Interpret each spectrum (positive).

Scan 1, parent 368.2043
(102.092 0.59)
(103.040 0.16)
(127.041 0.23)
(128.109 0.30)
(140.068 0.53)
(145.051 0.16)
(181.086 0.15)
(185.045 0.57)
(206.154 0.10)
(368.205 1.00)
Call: Ion C17H31NNaO6+, likely [M+Na]+ of C17H31NO6; structure open. Another ion of the same compound would help confirm this. Estimated probability 0.92. RT 1.2 min.
Peak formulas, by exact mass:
- 368.205 = C17H31NNaO6+ (precursor)
- 206.154 = C13H20NO+
- 185.045 = C8H9O5+
- 181.086 = C10H13O3+
- 140.068 = C5H11NNaO2+
- 103.040 = C4H7O3+
- 102.092 = C5H12NO+

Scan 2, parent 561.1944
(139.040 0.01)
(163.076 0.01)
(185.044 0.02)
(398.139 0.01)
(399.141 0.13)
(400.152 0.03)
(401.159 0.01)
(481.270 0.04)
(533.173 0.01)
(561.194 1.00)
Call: Ion C26H34NaO12+, likely [M+Na]+ of C26H34O12; structure open. Estimated probability 0.97. RT 2.1 min.
Peak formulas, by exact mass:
- 561.194 = C26H34NaO12+ (precursor)
- 400.152 = C22H24O7+•
- 399.141 = C20H24NaO7+
- 185.044 = C8H9O5+

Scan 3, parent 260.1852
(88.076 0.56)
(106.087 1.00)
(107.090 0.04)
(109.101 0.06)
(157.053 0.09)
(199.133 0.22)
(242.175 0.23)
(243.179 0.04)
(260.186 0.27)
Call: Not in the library, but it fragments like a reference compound (O=C(CCCCCCCCCO)N(CCO)CCO) offset by -16.0313 = -CH4. Likely C13H25NO4, observed as [M+H]+. Treat the relationship as a lead only. RT 2.3 min.
Peak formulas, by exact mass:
- 260.186 = C13H26NO4+ (precursor)
- 242.175 = C13H24NO3+
- 199.133 = C11H19O3+
- 106.087 = C4H12NO2+
- 88.076 = C4H10NO+

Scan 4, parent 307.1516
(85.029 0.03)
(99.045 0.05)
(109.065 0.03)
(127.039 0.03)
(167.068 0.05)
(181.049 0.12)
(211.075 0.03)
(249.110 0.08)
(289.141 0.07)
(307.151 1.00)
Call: Ion C15H24NaO5+, likely [M+Na]+ of C15H24O5; structure open. Estimated probability 0.94. RT 2.6 min.
Peak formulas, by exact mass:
- 307.151 = C15H24NaO5+ (precursor)
- 289.141 = C15H22NaO4+
- 249.110 = C12H18NaO4+
- 181.049 = C9H9O4+
- 167.068 = C7H12NaO3+
- 127.039 = C6H7O3+
- 109.065 = C7H9O+
- 99.045 = C5H7O2+
- 85.029 = C4H5O2+

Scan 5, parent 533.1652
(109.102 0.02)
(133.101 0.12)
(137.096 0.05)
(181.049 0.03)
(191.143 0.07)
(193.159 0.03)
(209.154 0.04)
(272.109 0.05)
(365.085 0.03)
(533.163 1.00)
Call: Ion C24H30NaO12+, likely [M+Na]+ of C24H30O12; structure open. Likely class: Tannins. Estimated probability 0.95. RT 2.6 min.
Peak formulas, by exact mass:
- 533.163 = C24H30NaO12+ (precursor)
- 365.085 = C15H18NaO9+
- 209.154 = C13H21O2+
- 193.159 = C13H21O+
- 191.143 = C13H19O+
- 181.049 = C9H9O4+
- 137.096 = C9H13O+
- 133.101 = C10H13+
- 109.102 = C8H13+

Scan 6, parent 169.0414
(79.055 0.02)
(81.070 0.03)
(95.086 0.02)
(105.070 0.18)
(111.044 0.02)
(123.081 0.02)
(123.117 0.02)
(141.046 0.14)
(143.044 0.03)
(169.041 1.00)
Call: Ion C9H10ClO+, likely [M+H]+ of C9H9ClO; structure open. Estimated probability 0.91. RT 3.2 min.
Peak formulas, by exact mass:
- 169.041 = C9H10ClO+ (precursor)
- 141.046 = C8H10Cl+
- 105.070 = C8H9+
- 81.070 = C6H9+
- 79.055 = C6H7+

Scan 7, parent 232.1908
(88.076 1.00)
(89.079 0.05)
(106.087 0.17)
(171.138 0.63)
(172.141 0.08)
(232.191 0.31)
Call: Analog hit: Lauryl diethanolamide | CCCCCCCCCCCC(=O)N(CCO)CCO | [M+H]+ | delta -56.0626 | -C4H8. That gives C12H25NO3 ([M+H]+). Likely change: C4H8 fewer (shorter chain). The formula is firmer than the structure. RT 3.3 min.
Peak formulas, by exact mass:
- 232.191 = C12H26NO3+ (precursor)
- 171.138 = C10H19O2+
- 106.087 = C4H12NO2+
- 88.076 = C4H10NO+

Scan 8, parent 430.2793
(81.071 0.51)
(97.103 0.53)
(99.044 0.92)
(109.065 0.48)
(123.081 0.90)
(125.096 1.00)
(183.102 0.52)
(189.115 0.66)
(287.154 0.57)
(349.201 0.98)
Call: Ion formula C22H40NO7+; adduct and structure open. Estimated probability 0.98. RT 3.4 min.
Peak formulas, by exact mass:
- 349.201 = C20H29O5+
- 189.115 = C12H15NO+•
- 183.102 = C10H15O3+
- 125.096 = C8H13O+
- 123.081 = C8H11O+
- 109.065 = C7H9O+
- 99.044 = C5H7O2+
- 81.071 = C6H9+

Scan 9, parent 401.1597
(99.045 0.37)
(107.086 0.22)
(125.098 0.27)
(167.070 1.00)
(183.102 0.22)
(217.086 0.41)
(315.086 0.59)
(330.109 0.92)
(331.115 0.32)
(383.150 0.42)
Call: C22H26O8, seen as [M+H-H2O]+; assigned to syringaresinol, COc1cc(C2OCC3C(c4cc(OC)c(O)c(OC)c4)OCC23)cc(OC)c1O. Estimated probability 0.92. RT 3.5 min.
Possible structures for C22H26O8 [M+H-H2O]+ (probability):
- syringaresinol, COc1cc(C2OCC3C(c4cc(OC)c(O)c(OC)c4)OCC23)cc(OC)c1O (92%)
- something else (8%)
Peak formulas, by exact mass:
- 383.150 = C22H23O6+
- 330.109 = C18H18O6+•
- 315.086 = C17H15O6+
- 217.086 = C13H13O3+
- 183.102 = C10H15O3+
- 167.070 = C9H11O3+
- 107.086 = C8H11+
- 99.045 = C5H7O2+

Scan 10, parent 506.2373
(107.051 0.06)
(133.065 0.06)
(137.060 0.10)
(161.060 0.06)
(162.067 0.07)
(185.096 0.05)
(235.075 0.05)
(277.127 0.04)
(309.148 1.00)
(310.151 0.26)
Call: Ion C26H36NO9+, likely [M+NH4]+ of C26H32O9; structure open. Estimated probability 0.97. RT 3.6 min.
Peak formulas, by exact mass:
- 309.148 = C20H21O3+
- 235.075 = C16H11O2+
- 185.096 = C13H13O+
- 161.060 = C10H9O2+
- 137.060 = C8H9O2+
- 133.065 = C9H9O+

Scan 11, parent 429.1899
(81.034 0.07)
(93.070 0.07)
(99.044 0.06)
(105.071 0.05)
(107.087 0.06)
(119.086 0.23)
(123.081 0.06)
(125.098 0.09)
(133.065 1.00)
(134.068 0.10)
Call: Ion formula C24H29O7+; adduct and structure open. Estimated probability 0.93. RT 4.4 min.
Peak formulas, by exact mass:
- 133.065 = C9H9O+
- 123.081 = C8H11O+
- 119.086 = C9H11+
- 99.044 = C5H7O2+
- 93.070 = C7H9+
- 81.034 = C5H5O+

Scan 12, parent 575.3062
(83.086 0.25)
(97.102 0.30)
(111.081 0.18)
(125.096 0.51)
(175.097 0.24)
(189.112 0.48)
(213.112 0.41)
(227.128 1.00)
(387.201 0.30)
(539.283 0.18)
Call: Ion formula C28H47O12+; adduct and structure open. Estimated probability 1.00. RT 4.6 min.
Peak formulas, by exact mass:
- 387.201 = C19H31O8+
- 227.128 = C12H19O4+
- 213.112 = C11H17O4+
- 189.112 = C9H17O4+
- 175.097 = C8H15O4+
- 125.096 = C8H13O+
- 111.081 = C7H11O+
- 97.102 = C7H13+
- 83.086 = C6H11+

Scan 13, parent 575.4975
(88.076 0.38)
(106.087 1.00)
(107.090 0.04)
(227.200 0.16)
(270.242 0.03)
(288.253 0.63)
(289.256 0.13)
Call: Ion formula C32H67N2O6+; adduct and structure open. Estimated probability 0.99. RT 4.9 min.
Peak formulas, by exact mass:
- 288.253 = C16H34NO3+
- 227.200 = C14H27O2+
- 106.087 = C4H12NO2+
- 88.076 = C4H10NO+

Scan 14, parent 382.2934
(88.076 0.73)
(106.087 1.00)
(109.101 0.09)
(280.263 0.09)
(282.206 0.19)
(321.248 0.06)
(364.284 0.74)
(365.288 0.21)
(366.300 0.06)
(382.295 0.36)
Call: Ion formula C22H40NO4+; adduct and structure open. Estimated probability 1.00. RT 4.9 min.
Peak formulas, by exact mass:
- 382.295 = C22H40NO4+ (precursor)
- 364.284 = C22H38NO3+
- 282.206 = C16H28NO3+
- 280.263 = C18H34NO+
- 109.101 = C8H13+
- 106.087 = C4H12NO2+
- 88.076 = C4H10NO+

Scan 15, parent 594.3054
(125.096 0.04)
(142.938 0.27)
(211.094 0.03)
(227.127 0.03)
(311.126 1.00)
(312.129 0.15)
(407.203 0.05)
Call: Unassigned. RT 5.0 min.

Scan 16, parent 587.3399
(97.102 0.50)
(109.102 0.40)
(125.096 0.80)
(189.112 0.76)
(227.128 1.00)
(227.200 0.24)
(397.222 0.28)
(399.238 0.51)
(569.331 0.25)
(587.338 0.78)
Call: Level 4: C26H46N6O9 | [M+H]+. RT 5.1 min.
Peak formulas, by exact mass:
- 587.338 = C26H47N6O9+ (precursor)
- 569.331 = C26H45N6O8+
- 399.238 = C21H35O7+
- 397.222 = C21H33O7+
- 227.200 = C14H27O2+
- 227.128 = C12H19O4+
- 189.112 = C9H17O4+
- 125.096 = C8H13O+
- 109.102 = C8H13+
- 97.102 = C7H13+

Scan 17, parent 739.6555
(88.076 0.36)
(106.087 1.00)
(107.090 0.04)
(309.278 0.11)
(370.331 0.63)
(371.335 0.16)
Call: Ion formula C44H87N2O6+; adduct and structure open. Estimated probability 1.00. RT 5.6 min.
Peak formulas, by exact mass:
- 370.331 = C22H44NO3+
- 309.278 = C20H37O2+
- 106.087 = C4H12NO2+
- 88.076 = C4H10NO+

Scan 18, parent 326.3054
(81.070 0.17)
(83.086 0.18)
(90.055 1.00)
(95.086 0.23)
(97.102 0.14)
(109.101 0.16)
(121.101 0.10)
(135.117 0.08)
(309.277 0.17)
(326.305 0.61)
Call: Ion formula C20H40NO2+; adduct and structure open. Estimated probability 1.00. RT 5.7 min.
Peak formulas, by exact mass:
- 326.305 = C20H40NO2+ (precursor)
- 135.117 = C10H15+
- 121.101 = C9H13+
- 109.101 = C8H13+
- 97.102 = C7H13+
- 95.086 = C7H11+
- 90.055 = C3H8NO2+
- 83.086 = C6H11+
- 81.070 = C6H9+

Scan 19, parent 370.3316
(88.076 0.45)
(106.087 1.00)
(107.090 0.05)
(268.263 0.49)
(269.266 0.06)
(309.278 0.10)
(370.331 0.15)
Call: Lipid FA 18:1 amide of diethanolamine (C22H43NO3, [M+H]+); chains and positions are not fixed. Estimated probability 0.90. RT 5.7 min.
Peak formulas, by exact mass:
- 370.331 = C22H44NO3+ (precursor)
- 309.278 = C20H37O2+
- 268.263 = C17H34NO+
- 106.087 = C4H12NO2+
- 88.076 = C4H10NO+

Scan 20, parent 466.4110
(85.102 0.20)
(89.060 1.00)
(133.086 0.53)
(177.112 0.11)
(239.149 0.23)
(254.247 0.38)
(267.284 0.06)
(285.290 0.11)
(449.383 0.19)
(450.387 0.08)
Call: Ion formula C25H56NO6+; adduct and structure open. Likely class: Organooxygen compounds. Estimated probability 1.00. RT 6.3 min.
Peak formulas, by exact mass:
- 449.383 = C25H53O6+
- 254.247 = C16H32NO+
- 239.149 = C10H23O6+
- 85.102 = C6H13+

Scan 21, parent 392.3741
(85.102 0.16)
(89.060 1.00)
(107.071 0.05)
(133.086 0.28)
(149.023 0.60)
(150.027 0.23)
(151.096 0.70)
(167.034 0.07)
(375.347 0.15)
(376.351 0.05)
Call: Ion C22H50NO4+, likely [M+NH4]+ of C22H46O4; structure open. Estimated probability 0.91. RT 6.5 min.
Possible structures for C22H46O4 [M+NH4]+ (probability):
- 2-[2-(2-hexadecoxyethoxy)ethoxy]ethanol, CCCCCCCCCCCCCCCCOCCOCCOCCO (52%)
- 2-[2-[2-(2-hexyldecoxy)ethoxy]ethoxy]ethanol, CCCCCCCCC(CCCCCC)COCCOCCOCCO (4%)
- CC(C)CCCCCCCCCCCCCOCCOCCOCCO (in silico) (3%)
- something else (41%)
Peak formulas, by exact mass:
- 375.347 = C22H47O4+
- 151.096 = C6H15O4+
- 107.071 = C4H11O3+
- 85.102 = C6H13+

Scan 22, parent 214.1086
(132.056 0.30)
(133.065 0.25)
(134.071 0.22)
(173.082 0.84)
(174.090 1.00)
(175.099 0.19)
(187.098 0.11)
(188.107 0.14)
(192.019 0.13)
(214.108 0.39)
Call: Ion formula C11H12N5+; adduct and structure open. Estimated probability 0.96. RT 7.4 min.
Peak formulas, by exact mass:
- 214.108 = C11H12N5+ (precursor)
- 187.098 = C10H11N4+
- 174.090 = C9H10N4+•
- 173.082 = C9H9N4+
- 134.071 = C7H8N3+
- 132.056 = C7H6N3+

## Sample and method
Listed for the study as a whole: Homo sapiens, environmental samples
Mass spectrometer: Orbitrap (Q-Exactive)
Preparation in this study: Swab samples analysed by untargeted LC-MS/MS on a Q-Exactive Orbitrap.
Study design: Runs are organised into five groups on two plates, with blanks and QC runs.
Material: swab
